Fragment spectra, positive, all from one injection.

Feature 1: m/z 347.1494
347.1496:999 [C19H23O6+ (precursor)]
287.1286:519 [C17H19O4+]
241.1222:503 [C16H17O2+]
301.1435:465 [C18H21O4+]
329.1754:439
227.1071:439 [C15H15O2+]
269.1179:408 [C17H17O3+]
301.1799:393
329.1384:384 [C19H21O5+]
199.1116:349 [C14H15O+]
255.1383:347 [C17H19O2+]
213.1270:333 [C15H17O+]
185.0959:331 [C13H13O+]
287.1650:323
157.1013:308 [C12H13+]
213.0910:296 [C14H13O2+]
107.0862:293 [C8H11+]
145.1012:291 [C11H13+]
269.1516:274
315.1260:272
119.0857:270 [C9H11+]
283.1649:267
173.0962:265 [C12H13O+]
171.1162:263
133.1015:259
273.1485:259 [C17H21O3+]
215.1061:258
159.1168:254 [C12H15+]
Call: Composition C19H23O6+; not identified further. Confidence 1.00. Retention time: 7.2 min.

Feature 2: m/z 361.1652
361.1650:999 [C20H25O6+ (precursor)]
315.1591:469 [C19H23O4+]
241.1225:400 [C16H17O2+]
343.1550:397 [C20H23O5+]
301.1445:381 [C18H21O4+]
283.1328:375 [C18H19O3+]
255.1375:368 [C17H19O2+]
120.0579:333 [C8H8O+•]
297.1490:317 [C19H21O3+]
269.1530:292
227.1069:279 [C15H15O2+]
329.1395:273 [C19H21O5+]
157.1015:261 [C12H13+]
183.1167:256 [C14H15+]
171.1168:252 [C13H15+]
107.0858:247 [C8H11+]
123.0808:243
269.1194:241 [C17H17O3+]
145.1009:238 [C11H13+]
93.0706:236 [C7H9+]
213.1271:235 [C15H17O+]
255.1010:233
195.1173:232 [C15H15+]
81.0704:231 [C6H9+]
199.1125:227 [C14H15O+]
95.0496:218 [C6H7O+]
185.0955:217
237.1293:217 [C17H17O+]
Call: Composition C20H25O6+; not identified further. Confidence 1.00. Retention time: 7.2 min.

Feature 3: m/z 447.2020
447.2052:999 [C24H31O8+ (precursor)]
107.0861:539 [C8H11+]
109.0653:442 [C7H9O+]
147.0804:423 [C10H11O+]
83.0499:413 [C5H7O+]
95.0497:399 [C6H7O+]
119.0859:361 [C9H11+]
95.0860:358 [C7H11+]
369.1691:347 [C22H25O5+]
105.0703:346 [C8H9+]
161.0965:341 [C11H13O+]
81.0707:336 [C6H9+]
93.0705:331 [C7H9+]
123.0807:327
151.0759:326 [C9H11O2+]
429.1917:325 [C24H29O7+]
125.0600:321 [C7H9O2+]
135.0805:311 [C9H11O+]
159.0807:300 [C11H11O+]
91.0549:296 [C7H7+]
97.0655:284 [C6H9O+]
159.1170:282 [C12H15+]
175.1124:277 [C12H15O+]
121.0653:271 [C8H9O+]
99.0448:270 [C5H7O2+]
225.1282:270 [C16H17O+]
145.1014:270 [C11H13+]
239.1072:266 [C16H15O2+]
Call: Composition C24H31O8+; not identified further. Confidence 1.00. Retention time: 7.2 min.

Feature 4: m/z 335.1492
335.1493:999 [C18H23O6+ (precursor)]
289.1439:618 [C17H21O4+]
229.1225:580 [C15H17O2+]
317.1387:543 [C18H21O5+]
215.1070:516 [C14H15O2+]
257.1173:507 [C16H17O3+]
275.1283:474 [C16H19O4+]
317.1754:430
173.0964:425 [C12H13O+]
243.1379:411 [C16H19O2+]
187.1118:381 [C13H15O+]
201.1275:379 [C14H17O+]
243.1012:375 [C15H15O3+]
201.0914:371 [C13H13O2+]
271.1331:369 [C17H19O3+]
171.1172:367 [C13H15+]
145.1014:357 [C11H13+]
157.1014:343 [C12H13+]
159.1170:317 [C12H15+]
271.1653:304
257.1534:295 [C17H21O2+]
247.1320:290
91.0547:286 [C7H7+]
303.1248:273 [C17H19O5+]
143.0852:266 [C11H11+]
135.0806:264 [C9H11O+]
187.0753:264 [C12H11O2+]
109.0654:262 [C7H9O+]
Call: Composition C18H23O6+; not identified further. Confidence 1.00. Retention time: 7.2 min.

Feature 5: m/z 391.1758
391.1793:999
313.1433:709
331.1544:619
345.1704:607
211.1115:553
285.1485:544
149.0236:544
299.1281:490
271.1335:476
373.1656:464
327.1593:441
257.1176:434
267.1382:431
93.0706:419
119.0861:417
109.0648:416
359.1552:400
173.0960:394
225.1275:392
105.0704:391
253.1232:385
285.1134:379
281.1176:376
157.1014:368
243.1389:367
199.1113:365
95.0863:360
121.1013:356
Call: Unassigned. Retention time: 7.2 min.

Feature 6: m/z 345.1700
345.1705:999 [C20H25O5+ (precursor)]
327.1591:463 [C20H23O4+]
299.1645:426 [C19H23O3+]
285.1486:420 [C18H21O3+]
239.1438:398 [C17H19O+]
225.1275:320 [C16H17O+]
281.1535:285 [C19H21O2+]
176.0739:285
285.1127:282 [C17H17O4+]
183.1168:279 [C14H15+]
107.0861:270 [C8H11+]
109.0655:270 [C7H9O+]
157.1012:255 [C12H13+]
119.0858:254 [C9H11+]
171.1169:252 [C13H15+]
253.1235:252 [C17H17O2+]
225.0916:250 [C15H13O2+]
239.1073:248 [C16H15O2+]
271.1339:244 [C17H19O3+]
267.1398:234 [C18H19O2+]
211.1124:230 [C15H15O+]
145.1014:227 [C11H13+]
257.1172:227 [C16H17O3+]
135.0807:225 [C9H11O+]
257.1539:224 [C17H21O2+]
93.0705:219 [C7H9+]
105.0704:215 [C8H9+]
133.1016:214
Call: Composition C20H25O5+; not identified further. Confidence 1.00. Retention time: 7.2 min.

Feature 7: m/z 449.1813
135.0808:999 [C9H11O+]
109.0652:983 [C7H9O+]
107.0861:965 [C8H11+]
95.0497:905 [C6H7O+]
325.1446:891 [C20H21O4+]
203.1068:855 [C13H15O2+]
241.1225:819 [C16H17O2+]
269.1175:796 [C17H17O3+]
311.1273:794 [C19H19O4+]
83.0500:794 [C5H7O+]
133.1016:793
161.0962:783 [C11H13O+]
431.2103:777
311.1656:768 [C20H23O3+]
113.0605:766 [C6H9O2+]
339.1216:745
81.0706:739 [C6H9+]
123.0806:738
267.1376:734 [C18H19O2+]
121.1017:728
201.0915:712 [C13H13O2+]
165.0918:705 [C10H13O2+]
121.0651:693 [C8H9O+]
95.0861:693 [C7H11+]
69.0707:691 [C5H9+]
105.0705:691 [C8H9+]
403.1747:662 [C22H27O7+]
329.1381:660 [C19H21O5+]
Call: Likely formula C23H28O9 ([M+H]+, ion C23H29O9+). Confidence 0.94. Retention time: 7.3 min.

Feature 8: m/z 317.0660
317.0657:999 [C16H13O7+ (precursor)]
302.0422:719 [C15H10O7+•]
303.0455:98
Call: Composition C16H13O7+; not identified further. Confidence 1.00. Retention time: 7.3 min.

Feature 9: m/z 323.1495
323.1504:999 [C17H23O6+ (precursor)]
245.1173:747 [C15H17O3+]
217.1225:632 [C14H17O2+]
305.1396:611 [C17H21O5+]
203.1066:590 [C13H15O2+]
189.0911:576 [C12H13O2+]
231.1013:551 [C14H15O3+]
263.1291:540 [C15H19O4+]
277.1450:490 [C16H21O4+]
259.1333:474 [C16H19O3+]
107.0860:474 [C8H11+]
291.1253:449 [C16H19O5+]
217.0861:447 [C13H13O3+]
73.0657:422 [C4H9O+]
157.1012:422 [C12H13+]
161.0957:414
109.0652:409 [C7H9O+]
151.0753:400 [C9H11O2+]
123.0808:399
175.1118:388 [C12H15O+]
231.1382:382 [C15H19O2+]
189.1275:381 [C13H17O+]
175.0753:380 [C11H11O2+]
263.0492:376
119.0859:371 [C9H11+]
173.0964:371 [C12H13O+]
145.1011:370 [C11H13+]
171.1165:366 [C13H15+]
Call: Likely formula C17H22O6 ([M+H]+, ion C17H23O6+). Confidence 0.89. Retention time: 7.3 min.

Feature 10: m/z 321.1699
91.0549:999 [C7H7+]
126.0222:854
321.1699:727 [C18H25O5+ (precursor)]
303.1583:435
228.2321:384
173.0960:383 [C12H13O+]
215.1069:356 [C14H15O2+]
201.0909:335 [C13H13O2+]
58.0661:322
243.1014:305 [C15H15O3+]
261.1123:303 [C15H17O4+]
187.1120:300 [C13H15O+]
243.1382:300 [C16H19O2+]
145.1014:272 [C11H13+]
201.1282:267 [C14H17O+]
119.0860:266 [C9H11+]
275.1633:263
81.0707:256 [C6H9+]
133.1013:254
107.0861:244 [C8H11+]
159.1170:231 [C12H15+]
157.1011:230 [C12H13+]
171.1168:220 [C13H15+]
261.1471:218
257.1532:205 [C17H21O2+]
233.1163:203
161.0960:199 [C11H13O+]
229.1219:199
Call: Likely formula C18H24O5 ([M+H]+, ion C18H25O5+). Confidence 0.94. Retention time: 7.3 min.

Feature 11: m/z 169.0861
123.0807:999
109.0652:995 [C7H9O+]
169.0859:644 [C9H13O3+ (precursor)]
81.0706:550 [C6H9+]
141.0910:277 [C8H13O2+]
123.1170:245
95.0861:210 [C7H11+]
91.0549:193 [C7H7+]
151.0754:188 [C9H11O2+]
67.0551:128 [C5H7+]
137.0598:125 [C8H9O2+]
95.0497:121 [C6H7O+]
99.0809:90 [C6H11O+]
105.0704:89 [C8H9+]
127.0755:82 [C7H11O2+]
79.0550:81 [C6H7+]
113.0601:69 [C6H9O2+]
124.0840:69
109.1016:63
110.0680:63
111.0445:56 [C6H7O2+]
107.0860:55 [C8H11+]
57.0344:52 [C3H5O+]
93.0705:47 [C7H9+]
141.0701:43
154.0778:38
133.0650:38
85.0654:37
Call: Composition C9H13O3+; not identified further. Confidence 1.00. Retention time: 7.3 min.
Possible structures (probability): 7% 4,7-dioxononanoic acid, CCC(=O)CCC(=O)CCC(=O)O as [M+H-H2O]+ | 4% Epoxyoxophorone, CC1(C)CC(=O)C2OC2(C)C1=O as [M+H]+ | 89% other

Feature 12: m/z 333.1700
333.1707:999 [C19H25O5+ (precursor)]
315.1595:443 [C19H23O4+]
287.1644:442 [C18H23O3+]
273.1489:359 [C17H21O3+]
171.1170:318 [C13H15+]
287.1281:314 [C17H19O4+]
273.1131:302 [C16H17O4+]
199.1121:298 [C14H15O+]
227.1070:288 [C15H15O2+]
227.1425:282
269.1545:278 [C18H21O2+]
185.0965:270 [C13H13O+]
255.1375:266 [C17H19O2+]
157.1014:258 [C12H13+]
213.1282:252 [C15H17O+]
213.0913:243 [C14H13O2+]
107.0861:240 [C8H11+]
241.1221:239 [C16H17O2+]
159.1172:225 [C12H15+]
119.0861:220 [C9H11+]
315.1237:213
93.0704:211 [C7H9+]
143.0852:210 [C11H11+]
259.1328:208 [C16H19O3+]
161.0958:205 [C11H13O+]
231.1009:203
245.1174:203 [C15H17O3+]
135.0803:200 [C9H11O+]
Call: Composition C19H25O5+; not identified further. Confidence 1.00. Retention time: 7.3 min.

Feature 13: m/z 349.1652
349.1657:999 [C19H25O6+ (precursor)]
331.1545:700 [C19H23O5+]
303.1596:612 [C18H23O4+]
243.1386:566 [C16H19O2+]
289.1447:501 [C17H21O4+]
229.1220:479 [C15H17O2+]
187.1117:459 [C13H15O+]
271.1333:449 [C17H19O3+]
157.1015:417 [C12H13+]
215.1065:390 [C14H15O2+]
107.0861:365 [C8H11+]
225.1272:353 [C16H17O+]
173.0966:339 [C12H13O+]
257.1156:330
243.1019:322 [C15H15O3+]
199.1123:319 [C14H15O+]
275.1281:315 [C16H19O4+]
229.0866:310 [C14H13O3+]
171.1170:307 [C13H15+]
285.1489:302 [C18H21O3+]
93.0705:288 [C7H9+]
289.1080:284 [C16H17O5+]
201.0915:282 [C13H13O2+]
257.1532:280 [C17H21O2+]
83.0498:278 [C5H7O+]
317.1401:277 [C18H21O5+]
147.0803:274 [C10H11O+]
211.1125:270 [C15H15O+]
Call: Composition C19H25O6+; not identified further. Confidence 1.00. Retention time: 7.4 min.

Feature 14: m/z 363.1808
363.1816:999 [C20H27O6+ (precursor)]
120.0576:769 [C8H8O+•]
345.1711:753 [C20H25O5+]
317.1748:555 [C19H25O4+]
215.1069:533 [C14H15O2+]
229.1225:522 [C15H17O2+]
285.1487:519 [C18H21O3+]
257.1537:455 [C17H21O2+]
243.1009:448
243.1386:448 [C16H19O2+]
327.1593:448 [C20H23O4+]
257.1167:446
119.0857:416 [C9H11+]
299.1644:408 [C19H23O3+]
285.1131:396 [C17H17O4+]
303.1614:382 [C18H23O4+]
93.0706:377 [C7H9+]
83.0499:376 [C5H7O+]
95.0859:354 [C7H11+]
135.0806:352 [C9H11O+]
225.1288:350 [C16H17O+]
345.1322:348
173.0959:340 [C12H13O+]
123.0811:339
197.0959:338 [C14H13O+]
81.0706:336 [C6H9+]
187.1119:332 [C13H15O+]
171.1161:324
Call: Likely formula C20H26O6 ([M+H]+, ion C20H27O6+). Confidence 0.83. Retention time: 7.4 min.

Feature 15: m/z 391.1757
391.1769:999 [C21H27O7+ (precursor)]
313.1434:668 [C19H21O4+]
373.1641:652 [C21H25O6+]
271.1335:553 [C17H19O3+]
331.1547:517 [C19H23O5+]
285.1493:420 [C18H21O3+]
345.1707:393 [C20H25O5+]
267.1383:372 [C18H19O2+]
107.0859:365 [C8H11+]
257.1169:359 [C16H17O3+]
95.0497:352 [C6H7O+]
149.0239:348 [C8H5O3+]
299.1283:346 [C18H19O4+]
225.1281:343 [C16H17O+]
119.0858:338 [C9H11+]
229.1225:335 [C15H17O2+]
327.1588:333 [C20H23O4+]
243.1372:314
135.0805:311 [C9H11O+]
109.0654:309 [C7H9O+]
173.0964:308 [C12H13O+]
359.1544:308
285.1134:305 [C17H17O4+]
157.1013:304 [C12H13+]
211.1123:302 [C15H15O+]
187.1124:301 [C13H15O+]
93.0705:295 [C7H9+]
197.1322:293 [C15H17+]
Call: Likely formula C21H26O7 ([M+H]+, ion C21H27O7+). Confidence 0.76. Retention time: 7.4 min.

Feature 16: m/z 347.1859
347.1877:999 [C20H27O5+ (precursor)]
329.1758:750 [C20H25O4+]
176.0741:715
241.1220:558 [C16H17O2+]
301.1447:544 [C18H21O4+]
287.1288:515 [C17H19O4+]
227.1062:504 [C15H15O2+]
329.1382:499
128.0711:476
194.0849:471
119.0857:463 [C9H11+]
110.0607:455
185.0960:443 [C13H13O+]
199.1124:438 [C14H15O+]
301.1803:434 [C19H25O3+]
213.1275:429 [C15H17O+]
283.1699:425 [C19H23O2+]
311.1637:407 [C20H23O3+]
269.1518:405
255.1011:393
145.1012:391 [C11H13+]
269.1199:391
107.0860:389 [C8H11+]
93.0708:384 [C7H9+]
259.1324:380 [C16H19O3+]
255.1375:374 [C17H19O2+]
227.1429:367 [C16H19O+]
183.1172:357 [C14H15+]
Call: Composition C20H27O5+; not identified further. Confidence 1.00. Retention time: 7.4 min.

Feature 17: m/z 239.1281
107.0496:999 [C7H7O+]
165.0911:903 [C10H13O2+]
167.0706:712 [C9H11O3+]
179.1066:710 [C11H15O2+]
109.0653:671 [C7H9O+]
239.1282:632 [C13H19O4+ (precursor)]
123.0808:556
137.0963:435 [C9H13O+]
161.0962:424 [C11H13O+]
221.1169:384 [C13H17O3+]
119.0859:372 [C9H11+]
133.1014:362
95.0862:352 [C7H11+]
179.0704:335 [C10H11O3+]
109.1017:314 [C8H13+]
151.0755:313 [C9H11O2+]
107.0861:312 [C8H11+]
193.1223:300 [C12H17O2+]
93.0705:290 [C7H9+]
105.0704:281 [C8H9+]
135.1169:266 [C10H15+]
81.0707:250 [C6H9+]
207.1017:250 [C12H15O3+]
121.1015:249
85.0292:245 [C4H5O2+]
111.0445:217 [C6H7O2+]
137.0599:216 [C8H9O2+]
97.0655:214 [C6H9O+]
Call: Composition C13H19O4+; not identified further. Confidence 1.00. Retention time: 7.4 min.

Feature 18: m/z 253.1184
253.1187:999 [C12H17N2O4+ (precursor)]
161.0711:264 [C9H9N2O+]
221.0932:165 [C11H13N2O3+]
193.0994:105
194.1051:100 [C10H14N2O2+•]
189.0664:56 [C10H9N2O2+]
193.1223:34
147.0554:33 [C8H7N2O+]
198.0805:30 [C12H10N2O+•]
175.1120:27
133.0764:27 [C8H9N2+]
113.0600:25 [C6H9O2+]
95.0496:24 [C6H7O+]
151.0762:24 [C9H11O2+]
211.0966:23 [C11H15O4+]
119.0858:23 [C9H11+]
235.1325:22
105.0705:22 [C8H9+]
165.0911:21 [C10H13O2+]
133.1004:20
109.0654:20 [C7H9O+]
107.0860:20 [C8H11+]
133.0652:19 [C9H9O+]
221.1172:19
175.0760:18 [C11H11O2+]
161.0942:18
147.1171:18 [C11H15+]
179.1059:18
Call: Likely formula C12H16N2O4 ([M+H]+, ion C12H17N2O4+). Confidence 0.95. Retention time: 7.5 min.

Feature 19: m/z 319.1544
319.1548:999 [C18H23O5+ (precursor)]
301.1436:671 [C18H21O4+]
259.1331:536 [C16H19O3+]
273.1487:480 [C17H21O3+]
255.1385:418 [C17H19O2+]
241.1228:418 [C16H17O2+]
91.0549:402 [C7H7+]
213.1279:390 [C15H17O+]
199.1120:387 [C14H15O+]
171.1170:370 [C13H15+]
303.0455:357
157.1015:342 [C12H13+]
231.1375:332
185.1324:330 [C14H17+]
259.0946:296
119.0858:291 [C9H11+]
185.0963:290 [C13H13O+]
213.0920:286 [C14H13O2+]
173.0966:280 [C12H13O+]
301.1798:277
217.1220:266 [C14H17O2+]
107.0861:247 [C8H11+]
227.1072:245 [C15H15O2+]
143.0860:243 [C11H11+]
145.1011:240 [C11H13+]
227.1430:234 [C16H19O+]
93.0705:229 [C7H9+]
203.1069:228 [C13H15O2+]
Call: Composition C18H23O5+; not identified further. Confidence 0.99. Retention time: 7.5 min.

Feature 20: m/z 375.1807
375.1812:999 [C21H27O6+ (precursor)]
357.1695:517 [C21H25O5+]
297.1485:461 [C19H21O3+]
315.1599:438 [C19H23O4+]
269.1530:405
329.1752:381 [C20H25O4+]
119.0860:343 [C9H11+]
255.1386:333 [C17H19O2+]
283.1332:318 [C18H19O3+]
109.0654:313 [C7H9O+]
107.0862:308 [C8H11+]
241.1225:307 [C16H17O2+]
173.0966:299 [C12H13O+]
315.1237:291 [C18H19O5+]
269.1176:287 [C17H17O3+]
135.0808:274 [C9H11O+]
329.1385:265 [C19H21O5+]
283.1697:261 [C19H23O2+]
209.1330:254 [C16H17+]
297.1122:253 [C18H17O4+]
227.1083:251 [C15H15O2+]
311.1627:251
199.1116:248 [C14H15O+]
93.0707:245 [C7H9+]
157.1013:244 [C12H13+]
209.0981:230
95.0863:227 [C7H11+]
149.0966:226 [C10H13O+]
Call: Composition C21H27O6+; not identified further. Confidence 1.00. Retention time: 7.5 min.

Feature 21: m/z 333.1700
333.1705:999 [C19H25O5+ (precursor)]
287.1643:521 [C18H23O3+]
315.1596:463 [C19H23O4+]
273.1489:447 [C17H21O3+]
255.1385:383 [C17H19O2+]
227.1068:340 [C15H15O2+]
259.1323:327
157.1012:316 [C12H13+]
213.1279:316 [C15H17O+]
171.1169:308 [C13H15+]
213.0913:303 [C14H13O2+]
273.1153:301
199.1122:297 [C14H15O+]
227.1430:297 [C16H19O+]
185.0961:261 [C13H13O+]
95.0862:256 [C7H11+]
301.1156:255
81.0706:254 [C6H9+]
269.1543:254 [C18H21O2+]
119.0860:247 [C9H11+]
107.0860:243 [C8H11+]
159.1166:242 [C12H15+]
187.1117:237 [C13H15O+]
185.1331:237 [C14H17+]
241.1235:236 [C16H17O2+]
229.1222:235 [C15H17O2+]
133.1012:231
287.1288:229 [C17H19O4+]
Call: Composition C19H25O5+; not identified further. Confidence 1.00. Retention time: 7.5 min.

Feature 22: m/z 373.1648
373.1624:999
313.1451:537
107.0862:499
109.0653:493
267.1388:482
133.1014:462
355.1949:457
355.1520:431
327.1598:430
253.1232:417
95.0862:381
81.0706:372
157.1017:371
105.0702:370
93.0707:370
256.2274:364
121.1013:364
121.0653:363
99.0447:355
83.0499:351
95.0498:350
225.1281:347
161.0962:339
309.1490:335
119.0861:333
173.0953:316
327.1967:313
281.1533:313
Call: Unassigned. Retention time: 7.5 min.

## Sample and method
Source given for the study: environmental samples
Extract: PPL solid-phase extraction
Method: laboratory 12
Material: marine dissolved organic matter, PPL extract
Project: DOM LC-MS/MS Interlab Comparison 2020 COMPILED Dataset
